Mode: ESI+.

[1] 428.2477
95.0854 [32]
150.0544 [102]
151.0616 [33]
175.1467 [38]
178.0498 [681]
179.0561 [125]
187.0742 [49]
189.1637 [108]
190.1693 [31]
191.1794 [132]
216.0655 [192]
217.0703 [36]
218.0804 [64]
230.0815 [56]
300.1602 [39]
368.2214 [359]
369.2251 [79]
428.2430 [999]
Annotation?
Ion formula C25H34NO5+; adduct and structure open. Estimated probability 1.00. tR 7.8 min.
Peak assignments: 428.2430 C25H34NO5+ (precursor) | 368.2214 C23H30NO3+ loss of C2H4O2 | 300.1602 C18H22NO3+ | 230.0815 C13H12NO3+ | 218.0804 C12H12NO3+ | 216.0655 C12H10NO3+ | 191.1794 C14H23+ | 189.1637 C14H21+ | 187.0742 C12H11O2+ | 178.0498 C9H8NO3+ | 175.1467 C13H19+ | 150.0544 C8H8NO2+ | 95.0854 C7H11+

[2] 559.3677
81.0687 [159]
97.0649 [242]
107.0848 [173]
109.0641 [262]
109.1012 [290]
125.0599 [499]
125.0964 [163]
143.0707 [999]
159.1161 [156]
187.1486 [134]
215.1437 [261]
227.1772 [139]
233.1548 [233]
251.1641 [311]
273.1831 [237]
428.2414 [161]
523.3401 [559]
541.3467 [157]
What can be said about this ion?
Ion formula C33H51O7+; adduct and structure open. Estimated probability 0.98. tR 7.9 min.
Peak assignments: 523.3401 C33H47O5+ loss of 2 H2O | 273.1831 C18H25O2+ | 251.1641 C15H23O3+ | 215.1437 C15H19O+ | 187.1486 C14H19+ | 159.1161 C12H15+ | 143.0707 C7H11O3+ | 125.0964 C8H13O+ | 125.0599 C7H9O2+ | 109.1012 C8H13+ | 109.0641 C7H9O+ | 107.0848 C8H11+ | 97.0649 C6H9O+ | 81.0687 C6H9+

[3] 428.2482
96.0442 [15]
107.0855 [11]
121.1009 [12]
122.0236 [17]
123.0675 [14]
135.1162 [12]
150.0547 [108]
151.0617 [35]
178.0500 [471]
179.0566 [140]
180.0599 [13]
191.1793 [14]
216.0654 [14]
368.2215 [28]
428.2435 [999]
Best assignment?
Ion formula C25H34NO5+; adduct and structure open. Estimated probability 0.99. tR 7.9 min.
Peak assignments: 428.2435 C25H34NO5+ (precursor) | 368.2215 C23H30NO3+ loss of C2H4O2 | 179.0566 C9H9NO3+• | 178.0500 C9H8NO3+ | 150.0547 C8H8NO2+

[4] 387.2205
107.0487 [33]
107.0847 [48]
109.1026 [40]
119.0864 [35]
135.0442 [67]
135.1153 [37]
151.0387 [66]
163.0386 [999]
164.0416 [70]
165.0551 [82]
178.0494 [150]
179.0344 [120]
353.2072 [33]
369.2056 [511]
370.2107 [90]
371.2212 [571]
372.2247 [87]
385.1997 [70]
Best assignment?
Ion formula C23H31O5+; adduct and structure open. Estimated probability 0.99. tR 7.9 min.
Peak assignments: 369.2056 C23H29O4+ loss of H2O | 179.0344 C9H7O4+ | 165.0551 C9H9O3+ | 163.0386 C9H7O3+ | 151.0387 C8H7O3+ | 135.0442 C8H7O2+ | 107.0847 C8H11+

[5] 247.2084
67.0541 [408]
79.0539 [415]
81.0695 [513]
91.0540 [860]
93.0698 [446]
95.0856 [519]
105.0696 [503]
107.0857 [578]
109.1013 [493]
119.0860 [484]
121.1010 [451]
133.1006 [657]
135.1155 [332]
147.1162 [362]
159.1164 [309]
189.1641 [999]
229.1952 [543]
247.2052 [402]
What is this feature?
Ion formula C17H27O+; adduct and structure open. Estimated probability 1.00. tR 7.9 min.
Peak assignments: 247.2052 C17H27O+ (precursor) | 229.1952 C17H25+ loss of H2O | 189.1641 C14H21+ loss of C3H6O | 159.1164 C12H15+ loss of C5H12O | 147.1162 C11H15+ | 135.1155 C10H15+ | 133.1006 C10H13+ | 121.1010 C9H13+ | 119.0860 C9H11+ | 109.1013 C8H13+ | 107.0857 C8H11+ | 105.0696 C8H9+ | 95.0856 C7H11+ | 93.0698 C7H9+ | 91.0540 C7H7+ | 81.0695 C6H9+ | 79.0539 C6H7+ | 67.0541 C5H7+

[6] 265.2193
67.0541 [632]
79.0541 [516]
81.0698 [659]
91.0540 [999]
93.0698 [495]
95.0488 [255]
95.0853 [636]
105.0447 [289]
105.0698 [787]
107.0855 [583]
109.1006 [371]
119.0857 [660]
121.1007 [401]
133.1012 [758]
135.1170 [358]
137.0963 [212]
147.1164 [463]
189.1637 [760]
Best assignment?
Ion formula C17H29O2+; adduct and structure open. Estimated probability 0.99. tR 8.0 min.
Peak assignments: 189.1637 C14H21+ loss of C3H8O2 | 147.1164 C11H15+ | 137.0963 C9H13O+ | 135.1170 C10H15+ | 133.1012 C10H13+ | 121.1007 C9H13+ | 119.0857 C9H11+ | 109.1006 C8H13+ | 107.0855 C8H11+ | 105.0698 C8H9+ | 95.0853 C7H11+ | 95.0488 C6H7O+ | 93.0698 C7H9+ | 91.0540 C7H7+ | 81.0698 C6H9+ | 79.0541 C6H7+ | 67.0541 C5H7+

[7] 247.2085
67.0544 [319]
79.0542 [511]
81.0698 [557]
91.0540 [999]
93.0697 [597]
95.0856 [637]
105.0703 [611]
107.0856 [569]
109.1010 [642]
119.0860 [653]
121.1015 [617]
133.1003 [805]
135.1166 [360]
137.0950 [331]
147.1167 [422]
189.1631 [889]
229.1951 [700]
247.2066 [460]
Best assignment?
Ion formula C17H27O+; adduct and structure open. Estimated probability 1.00. tR 8.0 min.
Peak assignments: 247.2066 C17H27O+ (precursor) | 229.1951 C17H25+ loss of H2O | 189.1631 C14H21+ loss of C3H6O | 147.1167 C11H15+ | 137.0950 C9H13O+ | 135.1166 C10H15+ | 133.1003 C10H13+ | 121.1015 C9H13+ | 119.0860 C9H11+ | 109.1010 C8H13+ | 107.0856 C8H11+ | 105.0703 C8H9+ | 95.0856 C7H11+ | 93.0697 C7H9+ | 91.0540 C7H7+ | 81.0698 C6H9+ | 79.0542 C6H7+ | 67.0544 C5H7+

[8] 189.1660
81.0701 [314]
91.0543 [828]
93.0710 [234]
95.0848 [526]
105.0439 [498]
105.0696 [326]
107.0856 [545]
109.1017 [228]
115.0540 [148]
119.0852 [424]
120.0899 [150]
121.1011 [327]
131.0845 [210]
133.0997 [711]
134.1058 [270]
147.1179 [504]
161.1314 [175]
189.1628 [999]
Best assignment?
Ion formula C14H21+; adduct and structure open. Estimated probability 1.00. tR 8.0 min.
Peak assignments: 189.1628 C14H21+ (precursor) | 161.1314 C12H17+ loss of C2H4 | 131.0845 C10H11+ loss of C4H10 | 121.1011 C9H13+ loss of C5H8 | 119.0852 C9H11+ loss of C5H10 | 109.1017 C8H13+ loss of C6H8 | 107.0856 C8H11+ loss of C6H10 | 105.0696 C8H9+ loss of C6H12 | 95.0848 C7H11+ loss of C7H10 | 91.0543 C7H7+ loss of C7H14 | 81.0701 C6H9+

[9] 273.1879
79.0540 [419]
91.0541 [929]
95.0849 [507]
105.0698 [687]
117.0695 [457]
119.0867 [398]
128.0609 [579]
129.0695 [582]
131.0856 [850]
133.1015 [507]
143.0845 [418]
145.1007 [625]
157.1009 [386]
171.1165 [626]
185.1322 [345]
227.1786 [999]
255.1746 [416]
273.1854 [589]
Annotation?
Ion formula C18H25O2+; adduct and structure open. Estimated probability 0.99. tR 8.0 min.
Peak assignments: 273.1854 C18H25O2+ (precursor) | 255.1746 C18H23O+ loss of H2O | 227.1786 C17H23+ loss of CH2O2 | 185.1322 C14H17+ loss of C4H8O2 | 171.1165 C13H15+ | 157.1009 C12H13+ | 145.1007 C11H13+ | 143.0845 C11H11+ | 133.1015 C10H13+ | 131.0856 C10H11+ | 129.0695 C10H9+ | 128.0609 C10H8+• | 117.0695 C9H9+ | 105.0698 C8H9+ | 95.0849 C7H11+ | 91.0541 C7H7+ | 79.0540 C6H7+

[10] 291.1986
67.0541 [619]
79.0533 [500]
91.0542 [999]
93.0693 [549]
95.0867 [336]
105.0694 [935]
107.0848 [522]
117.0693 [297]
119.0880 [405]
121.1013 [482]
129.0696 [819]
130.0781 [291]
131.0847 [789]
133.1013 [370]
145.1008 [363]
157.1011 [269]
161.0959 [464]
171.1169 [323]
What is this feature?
Ion formula C18H27O3+; adduct and structure open. Estimated probability 1.00. tR 8.1 min.
Peak assignments: 171.1169 C13H15+ | 161.0959 C11H13O+ | 157.1011 C12H13+ | 145.1008 C11H13+ | 133.1013 C10H13+ | 131.0847 C10H11+ | 130.0781 C10H10+• | 129.0696 C10H9+ | 121.1013 C9H13+ | 117.0693 C9H9+ | 107.0848 C8H11+ | 105.0694 C8H9+ | 93.0693 C7H9+ | 91.0542 C7H7+ | 79.0533 C6H7+ | 67.0541 C5H7+

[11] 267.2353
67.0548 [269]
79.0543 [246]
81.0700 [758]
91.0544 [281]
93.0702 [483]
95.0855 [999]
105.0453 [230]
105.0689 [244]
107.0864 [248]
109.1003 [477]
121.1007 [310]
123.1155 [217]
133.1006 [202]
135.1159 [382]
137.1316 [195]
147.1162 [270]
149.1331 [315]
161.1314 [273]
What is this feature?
Ion formula C17H31O2+; adduct and structure open. Estimated probability 0.99. tR 8.4 min.
Peak assignments: 149.1331 C11H17+ | 137.1316 C10H17+ | 135.1159 C10H15+ | 133.1006 C10H13+ | 123.1155 C9H15+ | 121.1007 C9H13+ | 109.1003 C8H13+ | 105.0689 C8H9+ | 95.0855 C7H11+ | 93.0702 C7H9+ | 91.0544 C7H7+ | 81.0700 C6H9+ | 79.0543 C6H7+ | 67.0548 C5H7+

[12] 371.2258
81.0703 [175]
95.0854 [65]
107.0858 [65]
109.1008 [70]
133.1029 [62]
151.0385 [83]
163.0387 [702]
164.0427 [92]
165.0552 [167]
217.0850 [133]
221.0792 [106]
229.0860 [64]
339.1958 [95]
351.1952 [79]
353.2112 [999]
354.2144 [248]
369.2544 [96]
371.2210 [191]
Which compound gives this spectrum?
Ion formula C23H31O4+; adduct and structure open. Estimated probability 1.00. tR 8.5 min.
Possible structures (probability): 10% Daurichromenic acid, CC(C)=CCCC(C)=CCCC1(C)C=Cc2c(cc(C)c(C(=O)O)c2O)O1 as [M+H]+ | 10% CC(C)=CCCC(C)=CCCC1(C)Oc2c(C=O)c(CO)cc(O)c2CC1O as [M+H-H2O]+ | 80% not listed
Peak assignments: 371.2210 C23H31O4+ (precursor) | 353.2112 C23H29O3+ loss of H2O | 339.1958 C22H27O3+ loss of CH4O | 229.0860 C14H13O3+ | 221.0792 C12H13O4+ | 217.0850 C13H13O3+ | 165.0552 C9H9O3+ | 163.0387 C9H7O3+ | 151.0385 C8H7O3+ | 109.1008 C8H13+ | 107.0858 C8H11+ | 95.0854 C7H11+ | 81.0703 C6H9+

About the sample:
Source: Stachybotrys
Acquired on: Xevo G2 Q-Tof
Study design: Saprobic Stachybotrys fungi isolated from semi-arid regions of Brazil were cultured with different additives, likely to induce spirolactam/spirolactone metabolites. Each treatment has a matching blank (medium) sample.
Run details: treatment: alanine
Data set: Stachybotrys at
